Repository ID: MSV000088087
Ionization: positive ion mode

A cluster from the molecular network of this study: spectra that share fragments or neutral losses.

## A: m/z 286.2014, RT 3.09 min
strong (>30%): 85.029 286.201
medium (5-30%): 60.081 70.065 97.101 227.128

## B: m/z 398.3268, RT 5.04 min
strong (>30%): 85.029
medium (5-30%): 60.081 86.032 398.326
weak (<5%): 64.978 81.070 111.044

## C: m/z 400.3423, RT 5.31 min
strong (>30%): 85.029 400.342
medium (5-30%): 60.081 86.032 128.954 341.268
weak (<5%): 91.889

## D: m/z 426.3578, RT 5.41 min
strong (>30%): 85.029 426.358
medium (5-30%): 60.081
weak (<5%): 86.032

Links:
D = B +C2H4 (28.031)
C = B +H2 (2.016)
D = A +C10H20 (140.156)

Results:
B: Fragments are those of a acylcarnitine. Mass fits CAR 16:1, C23H43NO4, as [M+H]+.
D: Ion formula C25H48NO4+; adduct and structure open. Class: Fatty Acyls.
C: Ion formula C23H46NO4+; adduct and structure open. Class: Fatty Acyls.
A: Fragment formulas: 85.029 C4H5O2+, 60.081 C3H10N+. Lipid: CAR 8:1 (C15H27NO4, [M+H]+).
